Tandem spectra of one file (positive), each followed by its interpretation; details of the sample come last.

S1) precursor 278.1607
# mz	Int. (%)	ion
84.0469	4.48
86.0959	6.53	C5H12N+
87.0291	2.09
88.0391	4.69	C3H6NO2+
98.0952	2.05
104.0501	4.35	C7H6N+
126.0937	3.56
127.0384	2.89
128.1093	5.57
130.0527	2.51
130.0862	2.01
132.0494	2.43
133.0320	5.95
140.1064	7.67	C8H14NO+
142.1234	2.30
145.0738	22.61
150.0597	10.85
156.1025	2.68
168.0648	2.30
178.1246	2.05
188.1308	2.64
196.1312	2.30
204.0851	2.26
214.1441	48.36	C11H20NO3+ (CH2O2 + H2O lost)
215.1451	4.14
232.1543	13.70	C11H22NO4+ (CH2O2 lost)
242.1416	23.36
243.1436	5.23
258.1437	2.26
259.1343	2.30
260.1501	100.00	C12H22NO5+ (H2O lost)
261.0866	2.18
261.1530	13.02
262.1521	2.09
276.1469	6.03
278.1576	10.93	C12H24NO6+ (precursor)
C12H24NO6+; most likely C12H23NO6 as [M+H]+. No structure assigned. Confidence 0.96. Elutes at 32 s.

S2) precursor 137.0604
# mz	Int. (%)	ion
81.0664	6.25
91.0541	62.16	C7H7+ benzyl/tropylium
92.0595	3.69
94.0393	4.49
95.0505	2.88
105.0440	3.52
107.0467	2.88
109.0616	8.01
119.0496	100.00	C8H7O+ (H2O lost)
120.0513	7.53
137.0598	41.99	C8H9O2+ (precursor)
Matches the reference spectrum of Phenylacetic acid. Formula C8H8O2, ion [M+H]+, structure O=C(O)Cc1ccccc1. Elutes at 56 s.

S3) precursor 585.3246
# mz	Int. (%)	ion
75.0427	4.05
120.0791	3.76
143.1180	12.87	C7H15N2O+
169.0984	4.91	C8H13N2O2+
171.1144	20.67
182.0925	3.76
199.1067	5.20
201.1229	3.61
211.0549	3.76
214.0435	5.35
217.1215	33.67
218.1260	12.14
254.1468	4.34	C7H20N5O5+
266.1406	4.48
271.1417	3.76
295.1434	7.08	C18H19N2O2+
296.1644	4.91	C19H22NO2+
314.1367	5.06
314.1713	100.00	C14H24N3O5+
315.1518	5.64
315.1784	24.28
325.1839	6.50
326.1053	3.61
337.1141	8.96	C14H17N4O6+
368.0762	3.90
369.2111	3.76
380.0531	4.77
401.0989	5.06
415.2163	28.32
416.2181	7.51
450.6587	4.34
475.1143	4.77
532.0870	4.05
567.2900	5.20
569.3420	3.90
585.3243	67.48	C26H45N6O9+ (precursor)
C26H45N6O9+; most likely C26H44N6O9 as [M+H]+. No structure assigned. Class: Polypeptides. Confidence 0.92. Elutes at 113 s.
Possible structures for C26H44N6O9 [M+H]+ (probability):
15% CC(N)C(=O)NC(C(=O)NC(C(=O)N1CCCC1C(=O)N1CCCC1C(=O)NC(C(=O)O)C(C)O)C(C)O)C(C)C (in silico)
85% none of these

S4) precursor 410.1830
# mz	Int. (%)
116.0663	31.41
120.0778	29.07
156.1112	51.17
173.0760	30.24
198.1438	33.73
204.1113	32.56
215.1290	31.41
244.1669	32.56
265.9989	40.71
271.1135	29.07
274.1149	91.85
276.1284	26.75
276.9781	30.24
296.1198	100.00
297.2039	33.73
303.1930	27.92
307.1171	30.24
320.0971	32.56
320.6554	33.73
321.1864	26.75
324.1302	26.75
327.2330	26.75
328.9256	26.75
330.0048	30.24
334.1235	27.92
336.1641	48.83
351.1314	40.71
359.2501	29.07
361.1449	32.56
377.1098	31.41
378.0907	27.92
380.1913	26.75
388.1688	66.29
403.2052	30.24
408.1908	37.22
Unknown. Elutes at 122 s.

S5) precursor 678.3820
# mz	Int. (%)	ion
140.0701	7.49	C7H10NO2+
141.1028	13.18	C7H13N2O+
169.0984	19.21	C8H13N2O2+
169.1347	5.92	C9H17N2O+
170.1017	4.92
186.0855	4.92
197.1268	3.35
204.0938	3.58
217.1190	21.01
219.1291	4.47
220.1435	4.14	C12H18N3O+
234.8524	3.46
265.1714	3.35
266.1478	23.13
267.1558	4.69
270.1554	3.58
271.0358	3.35
296.1612	4.80
312.1520	3.91
314.1719	92.09
315.1706	9.61	C18H23N2O3+
337.1100	4.69
337.2234	14.07
338.2299	3.35
365.2245	12.18
366.2180	4.69	C22H28N3O2+
406.1545	4.02	C14H24N5O9+
419.3757	3.24
446.2114	3.58
456.2696	3.80
475.0118	3.58
578.5153	5.47
607.3162	3.58
607.3618	5.81
608.3494	5.92
678.3817	100.00	C32H52N7O9+ (precursor)
C32H52N7O9+; most likely C32H51N7O9 as [M+H]+. No structure assigned. Confidence 0.92. Elutes at 134 s.
Possible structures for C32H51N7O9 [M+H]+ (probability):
20% CC(N)C(=O)N1CCCC1C(=O)N1CCCC1C(=O)NC(C(=O)N1CCCC1C(=O)N1CCCC1C(=O)NC(C(=O)O)C(C)O)C(C)C (in silico)
80% none of these

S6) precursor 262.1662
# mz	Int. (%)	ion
82.0658	19.54	C5H8N+
83.0488	4.28	C5H7O+
83.0683	3.67
84.0433	7.18	C4H6NO+
85.0676	7.33
86.0976	20.00	C5H12N+
100.0773	17.25
110.0712	4.12
128.0703	15.11	C6H10NO2+
129.0943	15.72
130.0522	4.12
132.1042	21.68
142.0868	39.23	C7H12NO2+
150.0434	6.11
156.1033	100.00	C8H14NO2+
157.1056	16.33
158.0626	6.11
170.0843	15.11
174.0737	4.12
174.1155	7.79
185.1225	4.28
186.9791	3.82
193.0049	3.97
193.0849	5.50
196.0475	5.65
198.1158	14.81
216.1242	74.22	C10H18NO4+ (C2H6O lost)
217.1033	5.19
217.1255	4.43
220.1534	7.18	C10H22NO4+ (C2H2O lost)
228.1370	4.58
229.1317	3.97
230.1045	4.58
244.1169	7.18
244.1548	10.23	C12H22NO4+ (H2O lost)
262.1639	25.34	C12H24NO5+ (precursor)
C12H24NO5+; most likely C12H23NO5 as [M+H]+. No structure assigned. Class: Carboxylic acids and derivatives. Confidence 0.95. Elutes at 147 s.

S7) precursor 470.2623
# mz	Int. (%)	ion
83.0551	3.77
84.0478	7.54
101.0722	38.01	C4H9N2O+
102.0709	8.46
126.0625	3.57
129.0644	4.38
132.1014	11.11	C6H14NO2+
138.0912	4.08	C8H12NO+
183.1150	44.85
197.1291	13.66	C10H17N2O2+
211.1067	22.42
213.1265	3.57
228.1378	9.78	C15H18NO+
229.1691	3.77
242.1544	17.03	C16H20NO+
243.1364	34.35
244.1398	5.61
260.1186	4.59	C5H18N5O7+
260.1642	30.88	C16H22NO2+
260.8718	4.38
286.1672	3.77
292.2124	3.57
295.1935	4.38
311.1739	13.96
339.1675	100.00	C15H23N4O5+
340.1696	25.07
352.0695	3.87
407.4218	3.47
424.2545	5.00	C20H34N5O5+ (CH2O2 lost)
432.2059	3.77
433.8309	3.57
452.2500	13.45	C21H34N5O6+ (H2O lost)
453.2274	6.93
454.2498	4.28
468.2278	3.67
470.2666	22.52	C21H36N5O7+ (precursor)
C21H36N5O7+; most likely C21H35N5O7 as [M+H]+. No structure assigned. Confidence 0.96. Elutes at 166 s.
Possible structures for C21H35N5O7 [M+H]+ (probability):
12% CC(C)CC(NC(=O)C(CCC(N)=O)NC(=O)C(NC(=O)C1CCC(=O)N1)C(C)C)C(=O)O (in silico)
7% CCC(C)C(NC(=O)C(CCC(N)=O)NC(=O)C(NC(=O)C1CCC(=O)N1)C(C)C)C(=O)O (in silico)
81% none of these

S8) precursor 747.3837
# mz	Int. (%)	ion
88.8655	2.51
121.1030	5.31
135.1185	3.76
141.0253	2.95
147.1177	3.17
159.1138	4.20
172.1237	2.58
213.1711	4.50
215.1790	2.51
224.1512	2.36
239.1859	3.47
241.1951	6.49	C18H25+
245.1622	2.51
249.1863	2.36
254.2068	4.72
259.1743	3.02
263.1811	2.80
286.1192	2.51
313.2356	3.84
316.1543	2.51
321.0886	3.54
355.2661	100.00	C24H35O2+
356.2685	24.78
357.2517	2.43
357.2836	3.69
371.3459	2.66
373.2756	89.84	C24H37O3+
374.2757	31.93
375.2863	3.39
391.1802	3.32
391.2868	16.66	C24H39O4+
392.2899	6.56
409.2881	2.95
475.1692	4.79	C17H31O15+
568.3411	3.47
588.2875	3.84
C36H59O16+; most likely C36H58O16 as [M+H]+. No structure assigned. Confidence 0.95. Elutes at 232 s.
Possible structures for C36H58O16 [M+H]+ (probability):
9% CC(CCC(=O)O)C1CCC2C3C(O)CC4CC(OC5OC(C(=O)O)C(OC6OC(CO)C(O)C(O)C6O)C(O)C5O)CCC4(C)C3CC(O)C12C (in silico)
7% CC(CCC(=O)O)C1CCC2C3C(O)CC4CC(OC5OC(C(=O)O)C(O)C(OC6OC(CO)C(O)C(O)C6O)C5O)CCC4(C)C3CC(O)C12C (in silico)
84% none of these

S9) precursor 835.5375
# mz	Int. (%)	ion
407.2830	2.73
408.2888	2.51
429.2651	100.00	C26H37O5+
430.2671	25.22
431.2711	4.06
447.2734	3.55
629.3909	3.10
629.8912	2.09
835.5371	15.01	C48H76NaO10+ (precursor)
Composition C48H76NaO10+; not identified further. Confidence 0.97. Elutes at 256 s.

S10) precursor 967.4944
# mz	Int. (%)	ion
357.2823	7.44	C21H41O2S+
359.2882	4.29
379.2592	3.83
392.3176	4.00
397.1775	2.08
397.2752	100.00
398.2805	29.52
415.2854	7.48
490.2833	2.93
495.2419	15.34
496.2456	2.55
771.5531	4.59	C45H80NaO6S+
772.5540	2.98
869.5282	6.76	C48H78NaO10S+ (H2O4S lost)
870.5265	2.68
887.5474	4.21	C48H80NaO13+ (OS2 lost)
888.5455	3.91
967.4960	13.53	C48H80NaO14S2+ (precursor)
Composition C48H80NaO14S2+; not identified further. Confidence 1.00. Elutes at 265 s.
Possible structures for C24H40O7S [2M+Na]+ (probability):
30% CC(CCC(=O)O)C1CCC2C3CCC4CC(OS(=O)(=O)O)CCC4(C)C3CC(O)C12C
5% Ursodeoxycholic acid 3-sulfate, CC(CCC(=O)O)C1CCC2C3C(O)CC4CC(OS(=O)(=O)O)CCC4(C)C3CCC12C
65% none of these

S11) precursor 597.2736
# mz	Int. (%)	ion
110.0767	11.47	C4H10F2N+
121.0979	9.18	C4H13N2O2+
127.1108	9.51
208.0714	21.64
237.1004	9.84
239.1201	12.79
271.1045	8.85
297.1315	33.45
311.1386	25.90
319.1489	12.13
337.2232	8.85
361.3849	11.15
363.7879	8.85
365.3264	9.51
368.2829	9.51
383.3267	9.18
404.1360	9.84	C21H18N5O4+
409.0835	9.84
416.1482	11.15
439.0929	11.47	C20H13F2N6O4+
451.2075	8.20
514.1920	12.79
516.2601	8.85
518.5048	9.84
519.2647	11.15
521.2657	8.85
529.0118	9.18
542.3384	8.53
553.6148	8.85
554.1313	8.20
559.3813	10.16
577.3738	14.10
579.2656	13.44	C29H33F2N8O3+ (H2O lost)
594.2930	9.18
594.3920	13.44
597.2739	100.00	C29H35F2N8O4+ (precursor)
C29H35F2N8O4+ fits the precursor and fragments; [M+H]+ of C29H34F2N8O4. Structure not assigned. Elutes at 306 s.

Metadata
Sample origin: Homo sapiens
Acquired on: impact
This injection: material: feces; extract: ethanol-water (9:1); clinical group: healthy; method: C18 reverse phase, ESI positive, Maxis Impact HD; time: day 2
Data set: Malawi Legume Study
